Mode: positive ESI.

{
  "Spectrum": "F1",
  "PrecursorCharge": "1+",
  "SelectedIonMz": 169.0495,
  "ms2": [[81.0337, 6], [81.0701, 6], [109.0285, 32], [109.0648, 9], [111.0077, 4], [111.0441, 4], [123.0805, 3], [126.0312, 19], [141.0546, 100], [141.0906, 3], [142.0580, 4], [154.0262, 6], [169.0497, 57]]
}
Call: Composition C8H9O4+; not identified further. Observed at 1.7 min.

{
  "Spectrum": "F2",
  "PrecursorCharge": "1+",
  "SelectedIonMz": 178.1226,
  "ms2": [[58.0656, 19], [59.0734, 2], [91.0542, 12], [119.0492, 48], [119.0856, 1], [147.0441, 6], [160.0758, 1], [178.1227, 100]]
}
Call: Fragment formulas: 119.0492 C8H7O+, 91.0542 C7H7+, 58.0656 C3H8N+. Composition C11H16NO+; not identified further. Observed at 1.7 min.
Possible structures for C11H16NO [M]+ (probability): 0.16 (2-formylphenyl)methyl-trimethylazanium, C[N+](C)(C)Cc1ccccc1C=O; 0.09 trimethyl(phenacyl)azanium, C[N+](C)(C)CC(=O)c1ccccc1; 0.06 (3-formylphenyl)methyl-trimethylazanium, C[N+](C)(C)Cc1cccc(C=O)c1; 0.69 something else

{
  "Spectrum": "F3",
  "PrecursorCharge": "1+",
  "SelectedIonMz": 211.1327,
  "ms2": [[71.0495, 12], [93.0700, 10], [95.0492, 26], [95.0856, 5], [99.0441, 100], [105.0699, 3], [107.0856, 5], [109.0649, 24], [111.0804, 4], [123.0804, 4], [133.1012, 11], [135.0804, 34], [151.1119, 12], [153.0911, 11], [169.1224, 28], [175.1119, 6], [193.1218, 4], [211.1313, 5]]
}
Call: Fragment formulas: 169.1224 C10H17O2+, 135.0804 C9H11O+, 99.0441 C5H7O2+. Composition C12H19O3+; not identified further. Observed at 1.8 min.

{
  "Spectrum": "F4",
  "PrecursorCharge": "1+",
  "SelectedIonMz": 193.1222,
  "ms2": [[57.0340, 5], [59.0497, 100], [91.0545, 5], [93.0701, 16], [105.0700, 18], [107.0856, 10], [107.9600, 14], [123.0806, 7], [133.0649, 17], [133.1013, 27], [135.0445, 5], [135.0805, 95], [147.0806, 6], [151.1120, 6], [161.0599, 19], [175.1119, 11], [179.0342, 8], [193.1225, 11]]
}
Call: Assigned ions: 175.1119 C12H15O+, 135.0805 C9H11O+, 133.0649 C9H9O+, 105.0700 C8H9+, 93.0701 C7H9+, 59.0497 C3H7O+. Composition C12H17O2+; not identified further. Observed at 1.8 min.

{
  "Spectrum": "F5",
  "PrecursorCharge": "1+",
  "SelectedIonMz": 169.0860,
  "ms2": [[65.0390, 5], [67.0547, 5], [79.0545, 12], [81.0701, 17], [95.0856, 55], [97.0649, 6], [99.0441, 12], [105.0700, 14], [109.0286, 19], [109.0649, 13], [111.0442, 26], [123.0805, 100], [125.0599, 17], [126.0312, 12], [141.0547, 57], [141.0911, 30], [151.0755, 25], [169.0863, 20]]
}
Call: Assigned ions: 141.0547 C7H9O3+, 95.0856 C7H11+. Composition C9H13O3+; not identified further. Observed at 1.8 min.

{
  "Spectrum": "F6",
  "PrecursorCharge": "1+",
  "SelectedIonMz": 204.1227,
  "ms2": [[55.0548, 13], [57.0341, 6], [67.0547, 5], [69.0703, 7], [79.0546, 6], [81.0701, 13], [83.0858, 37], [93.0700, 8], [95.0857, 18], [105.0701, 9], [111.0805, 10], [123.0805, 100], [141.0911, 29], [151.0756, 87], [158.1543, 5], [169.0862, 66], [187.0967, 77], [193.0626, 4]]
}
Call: Peaks explained: 187.0967 C9H15O4+, 169.0862 C9H13O3+, 151.0756 C9H11O2+. Composition C9H18NO4+; not identified further. Observed at 1.8 min.

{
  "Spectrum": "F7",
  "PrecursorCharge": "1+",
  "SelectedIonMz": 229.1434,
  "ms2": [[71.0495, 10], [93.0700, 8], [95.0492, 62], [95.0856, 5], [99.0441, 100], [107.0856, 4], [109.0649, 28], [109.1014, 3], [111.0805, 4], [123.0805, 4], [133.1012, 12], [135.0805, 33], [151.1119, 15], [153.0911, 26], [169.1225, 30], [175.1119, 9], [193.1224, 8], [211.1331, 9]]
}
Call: Fragment formulas: 99.0441 C5H7O2+, 95.0492 C6H7O+. Ion C12H21O4+, likely [M+H]+ of C12H20O4; structure open. Observed at 1.8 min.

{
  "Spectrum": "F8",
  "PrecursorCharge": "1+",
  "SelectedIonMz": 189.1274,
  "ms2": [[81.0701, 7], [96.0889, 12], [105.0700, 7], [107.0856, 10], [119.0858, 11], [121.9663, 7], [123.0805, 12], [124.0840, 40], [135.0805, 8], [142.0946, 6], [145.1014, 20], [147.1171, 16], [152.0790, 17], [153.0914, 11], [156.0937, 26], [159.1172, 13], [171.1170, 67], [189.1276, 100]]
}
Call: Fragments: 171.1170 C13H15+, 145.1014 C11H13+. Composition C13H17O+; not identified further. Observed at 1.8 min.

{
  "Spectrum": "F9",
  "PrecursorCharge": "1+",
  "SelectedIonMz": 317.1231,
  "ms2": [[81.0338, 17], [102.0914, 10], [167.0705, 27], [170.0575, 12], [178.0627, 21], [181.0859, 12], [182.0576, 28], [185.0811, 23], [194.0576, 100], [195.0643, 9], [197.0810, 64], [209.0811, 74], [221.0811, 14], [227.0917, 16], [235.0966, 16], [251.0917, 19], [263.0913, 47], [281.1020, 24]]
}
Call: Ion C14H21O8+, likely [M+H]+ of C14H20O8; structure open. Observed at 1.8 min.

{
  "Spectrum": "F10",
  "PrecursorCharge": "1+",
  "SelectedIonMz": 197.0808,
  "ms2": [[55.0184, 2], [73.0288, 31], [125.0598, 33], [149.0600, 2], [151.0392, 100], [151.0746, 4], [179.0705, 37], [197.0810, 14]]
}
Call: Fragment formulas: 179.0705 C10H11O3+, 151.0392 C8H7O3+, 125.0598 C7H9O2+, 73.0288 C3H5O2+. Composition C10H13O4+; not identified further. Observed at 1.9 min.

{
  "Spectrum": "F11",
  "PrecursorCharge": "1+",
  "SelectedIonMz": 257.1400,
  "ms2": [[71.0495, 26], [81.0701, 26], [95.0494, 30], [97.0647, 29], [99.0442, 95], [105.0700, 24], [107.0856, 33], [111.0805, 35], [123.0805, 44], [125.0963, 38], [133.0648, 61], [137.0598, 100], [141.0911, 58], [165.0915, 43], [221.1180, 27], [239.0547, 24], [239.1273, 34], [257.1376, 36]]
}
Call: Main product ions: 141.0911 C8H13O2+, 137.0598 C8H9O2+, 133.0648 C9H9O+, 99.0442 C5H7O2+. Composition C13H21O5+; not identified further. Observed at 1.9 min.

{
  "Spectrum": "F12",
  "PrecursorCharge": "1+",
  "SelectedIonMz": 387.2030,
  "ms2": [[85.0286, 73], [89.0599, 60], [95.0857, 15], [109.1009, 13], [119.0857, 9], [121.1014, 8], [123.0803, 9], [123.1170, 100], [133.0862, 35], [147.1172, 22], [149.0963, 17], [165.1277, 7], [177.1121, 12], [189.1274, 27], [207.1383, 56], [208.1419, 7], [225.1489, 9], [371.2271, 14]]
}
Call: Ion C19H31O8+, likely [M+H]+ of C19H30O8; structure open. Observed at 1.9 min.
Possible structures for C19H30O8 [M+H]+ (probability): 0.13 CC(=O)C=C(O)C1=C(C)CC(OC2OC(CO)C(O)C(O)C2O)CC1(C)C; 0.87 something else

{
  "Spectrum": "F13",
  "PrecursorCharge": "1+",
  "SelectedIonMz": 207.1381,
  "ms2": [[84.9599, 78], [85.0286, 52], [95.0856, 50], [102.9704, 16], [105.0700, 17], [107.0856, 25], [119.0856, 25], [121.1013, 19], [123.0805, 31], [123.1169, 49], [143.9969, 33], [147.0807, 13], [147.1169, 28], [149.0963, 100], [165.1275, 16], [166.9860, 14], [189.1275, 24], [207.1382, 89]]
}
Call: Fragment formulas: 149.0963 C10H13O+, 147.1169 C11H15+, 123.1169 C9H15+, 119.0856 C9H11+, 95.0856 C7H11+, 85.0286 C4H5O2+. Composition C13H19O2+; not identified further. Observed at 1.9 min.

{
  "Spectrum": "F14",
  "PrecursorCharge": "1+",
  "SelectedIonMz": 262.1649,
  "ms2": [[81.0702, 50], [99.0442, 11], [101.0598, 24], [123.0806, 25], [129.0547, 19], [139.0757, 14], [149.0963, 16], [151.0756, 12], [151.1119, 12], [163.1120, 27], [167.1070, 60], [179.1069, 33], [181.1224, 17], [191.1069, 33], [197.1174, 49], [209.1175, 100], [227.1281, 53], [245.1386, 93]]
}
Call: Main product ions: 245.1386 C12H21O5+, 227.1281 C12H19O4+, 209.1175 C12H17O3+, 197.1174 C11H17O3+, 167.1070 C10H15O2+, 81.0702 C6H9+. Ion C12H24NO5+, likely [M+NH4]+ of C12H20O5; structure open. Observed at 1.9 min.

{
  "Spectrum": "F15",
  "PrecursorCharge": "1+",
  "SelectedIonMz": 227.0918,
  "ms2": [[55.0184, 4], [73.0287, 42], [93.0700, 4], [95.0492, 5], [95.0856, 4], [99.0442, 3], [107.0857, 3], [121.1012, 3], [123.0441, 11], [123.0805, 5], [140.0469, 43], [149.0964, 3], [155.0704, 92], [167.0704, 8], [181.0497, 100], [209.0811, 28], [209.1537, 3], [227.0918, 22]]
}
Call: Fragments: 209.0811 C11H13O4+, 181.0497 C9H9O4+, 155.0704 C8H11O3+, 73.0287 C3H5O2+. Ion C11H15O5+, likely [M+H]+ of C11H14O5; structure open. Observed at 2.0 min.
Possible structures for C11H14O5 [M+H]+ (probability): 0.44 COc1cc(C(=O)CCO)cc(OC)c1O; 0.03 COc1cc(C(=O)CCO)cc(CO)c1O; 0.53 something else

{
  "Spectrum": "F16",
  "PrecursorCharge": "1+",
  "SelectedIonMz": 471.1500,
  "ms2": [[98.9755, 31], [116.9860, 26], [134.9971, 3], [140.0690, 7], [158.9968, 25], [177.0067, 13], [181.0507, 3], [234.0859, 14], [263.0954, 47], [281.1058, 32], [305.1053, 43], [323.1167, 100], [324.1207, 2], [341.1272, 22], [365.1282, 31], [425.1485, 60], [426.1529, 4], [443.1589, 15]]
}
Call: No annotation. Observed at 2.0 min.

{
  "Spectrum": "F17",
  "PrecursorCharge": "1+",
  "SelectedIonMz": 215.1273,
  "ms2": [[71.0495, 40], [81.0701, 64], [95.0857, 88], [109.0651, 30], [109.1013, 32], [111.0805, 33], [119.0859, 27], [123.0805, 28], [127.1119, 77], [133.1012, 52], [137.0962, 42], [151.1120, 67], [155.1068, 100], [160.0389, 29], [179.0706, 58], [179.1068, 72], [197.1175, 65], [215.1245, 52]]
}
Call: No annotation. Observed at 2.0 min.

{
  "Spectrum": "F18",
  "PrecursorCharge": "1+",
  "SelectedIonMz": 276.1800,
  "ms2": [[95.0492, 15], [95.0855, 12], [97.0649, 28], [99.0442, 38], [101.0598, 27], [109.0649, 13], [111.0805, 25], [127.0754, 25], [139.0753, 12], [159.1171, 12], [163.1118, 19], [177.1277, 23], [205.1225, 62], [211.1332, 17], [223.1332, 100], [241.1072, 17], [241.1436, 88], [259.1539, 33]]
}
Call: Main product ions: 241.1436 C13H21O4+, 223.1332 C13H19O3+. Ion C13H26NO5+, likely [M+NH4]+ of C13H22O5; structure open. Observed at 2.0 min.

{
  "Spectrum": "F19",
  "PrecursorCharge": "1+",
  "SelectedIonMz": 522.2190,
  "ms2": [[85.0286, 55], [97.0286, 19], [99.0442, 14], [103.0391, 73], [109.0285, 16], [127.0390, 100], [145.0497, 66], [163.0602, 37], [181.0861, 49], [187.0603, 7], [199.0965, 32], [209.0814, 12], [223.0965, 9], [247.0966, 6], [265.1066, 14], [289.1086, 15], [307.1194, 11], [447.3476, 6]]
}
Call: Fragments: 181.0861 C10H13O3+, 163.0602 C6H11O5+, 145.0497 C6H9O4+, 127.0390 C6H7O3+, 103.0391 C4H7O3+, 85.0286 C4H5O2+. Ion C22H36NO13+, likely [M+NH4]+ of C22H32O13; structure open. Observed at 2.0 min.

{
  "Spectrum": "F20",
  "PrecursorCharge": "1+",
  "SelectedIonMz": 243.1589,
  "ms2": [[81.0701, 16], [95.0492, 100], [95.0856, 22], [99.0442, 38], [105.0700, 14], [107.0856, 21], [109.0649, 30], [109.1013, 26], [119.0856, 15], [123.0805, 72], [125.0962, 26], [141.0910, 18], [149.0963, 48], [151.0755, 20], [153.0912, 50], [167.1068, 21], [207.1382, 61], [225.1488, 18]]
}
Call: Peaks explained: 207.1382 C13H19O2+, 95.0492 C6H7O+. Ion C13H23O4+, likely [M+H]+ of C13H22O4; structure open. Observed at 2.0 min.

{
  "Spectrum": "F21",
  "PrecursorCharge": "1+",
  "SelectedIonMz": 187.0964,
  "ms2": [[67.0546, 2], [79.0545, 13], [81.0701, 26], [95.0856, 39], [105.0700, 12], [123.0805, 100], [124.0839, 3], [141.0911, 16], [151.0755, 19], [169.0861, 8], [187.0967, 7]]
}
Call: Fragment formulas: 151.0755 C9H11O2+, 141.0911 C8H13O2+, 105.0700 C8H9+, 95.0856 C7H11+, 81.0701 C6H9+, 79.0545 C6H7+. Composition C9H15O4+; not identified further. Observed at 2.0 min.

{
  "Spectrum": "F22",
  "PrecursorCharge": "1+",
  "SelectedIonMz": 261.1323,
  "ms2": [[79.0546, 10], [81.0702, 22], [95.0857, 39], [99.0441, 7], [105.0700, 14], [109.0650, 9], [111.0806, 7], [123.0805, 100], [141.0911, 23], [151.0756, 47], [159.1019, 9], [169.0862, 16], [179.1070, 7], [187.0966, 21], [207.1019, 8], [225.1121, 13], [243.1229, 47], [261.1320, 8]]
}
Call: Fragments: 243.1229 C12H19O5+, 151.0756 C9H11O2+, 95.0857 C7H11+. Composition C12H21O6+; not identified further. Observed at 2.0 min.

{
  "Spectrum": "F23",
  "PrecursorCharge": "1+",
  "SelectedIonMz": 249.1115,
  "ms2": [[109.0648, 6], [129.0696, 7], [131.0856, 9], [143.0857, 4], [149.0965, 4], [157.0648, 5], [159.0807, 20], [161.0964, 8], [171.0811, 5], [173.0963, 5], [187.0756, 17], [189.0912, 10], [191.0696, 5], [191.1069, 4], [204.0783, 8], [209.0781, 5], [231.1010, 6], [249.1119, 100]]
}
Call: Fragment formulas: 189.0912 C12H13O2+, 187.0756 C12H11O2+, 159.0807 C11H11O+. Composition C14H17O4+; not identified further. Observed at 2.0 min.

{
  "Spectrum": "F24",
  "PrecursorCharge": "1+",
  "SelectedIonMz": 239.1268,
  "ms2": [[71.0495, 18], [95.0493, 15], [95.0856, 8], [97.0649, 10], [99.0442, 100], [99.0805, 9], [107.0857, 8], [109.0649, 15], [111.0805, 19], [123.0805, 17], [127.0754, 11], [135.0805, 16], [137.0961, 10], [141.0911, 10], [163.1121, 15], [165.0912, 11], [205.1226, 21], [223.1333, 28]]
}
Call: Composition C13H19O4+; not identified further. This ion alone may not settle the call. Observed at 2.0 min.

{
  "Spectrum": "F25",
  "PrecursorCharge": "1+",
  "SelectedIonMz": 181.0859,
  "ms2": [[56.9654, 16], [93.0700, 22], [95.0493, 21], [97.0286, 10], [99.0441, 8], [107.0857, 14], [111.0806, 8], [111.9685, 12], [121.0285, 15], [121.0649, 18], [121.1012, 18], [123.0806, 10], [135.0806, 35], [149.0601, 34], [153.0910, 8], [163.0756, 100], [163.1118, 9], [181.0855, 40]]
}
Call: Composition C10H13O3+; not identified further. Observed at 2.0 min.

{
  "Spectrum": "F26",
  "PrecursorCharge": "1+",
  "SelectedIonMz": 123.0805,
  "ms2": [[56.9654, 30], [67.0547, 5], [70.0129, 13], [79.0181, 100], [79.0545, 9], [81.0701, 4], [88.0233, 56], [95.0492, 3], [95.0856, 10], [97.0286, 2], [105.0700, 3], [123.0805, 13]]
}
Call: Fragment formulas: 95.0856 C7H11+, 79.0181 C5H3O+. Ion C8H11O+, likely [M+H]+ of C8H10O; structure open. Observed at 2.0 min.

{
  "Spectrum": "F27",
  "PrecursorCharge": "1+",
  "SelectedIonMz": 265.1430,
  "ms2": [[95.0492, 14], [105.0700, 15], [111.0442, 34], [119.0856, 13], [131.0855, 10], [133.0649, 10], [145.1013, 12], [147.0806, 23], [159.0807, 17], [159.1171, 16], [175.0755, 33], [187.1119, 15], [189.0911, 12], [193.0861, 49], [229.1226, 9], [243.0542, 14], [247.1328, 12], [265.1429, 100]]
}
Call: Peaks explained: 193.0861 C11H13O3+, 175.0755 C11H11O2+, 111.0442 C6H7O2+. Composition C15H21O4+; not identified further. Observed at 2.1 min.

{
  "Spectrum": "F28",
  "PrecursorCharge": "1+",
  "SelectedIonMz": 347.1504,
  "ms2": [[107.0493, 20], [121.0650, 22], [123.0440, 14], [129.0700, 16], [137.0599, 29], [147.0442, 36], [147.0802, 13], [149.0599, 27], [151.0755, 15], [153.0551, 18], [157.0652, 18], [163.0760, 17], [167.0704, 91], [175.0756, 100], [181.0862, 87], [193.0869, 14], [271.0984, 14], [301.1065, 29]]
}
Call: Peaks explained: 181.0862 C10H13O3+, 175.0756 C11H11O2+, 167.0704 C9H11O3+. Ion C19H23O6+, likely [M+H]+ of C19H22O6; structure open. Observed at 2.1 min.

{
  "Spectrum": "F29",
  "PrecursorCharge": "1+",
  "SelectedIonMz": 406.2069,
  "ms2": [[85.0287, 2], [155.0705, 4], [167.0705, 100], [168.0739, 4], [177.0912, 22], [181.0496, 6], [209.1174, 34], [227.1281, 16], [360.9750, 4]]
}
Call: Peaks explained: 209.1174 C12H17O3+, 177.0912 C11H13O2+, 167.0705 C9H11O3+. Ion C18H32NO9+, likely [M+NH4]+ of C18H28O9; structure open. Observed at 2.1 min.

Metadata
Organism or sample type: Homo sapiens
MS platform: Q Exactive
Sample: method: C18 positive ESI, Q Exactive; clinical group: healthy; material: arm skin; extract: ethanol-water (9:1)
Project: Amerindians UrbanizationGradient
Accession: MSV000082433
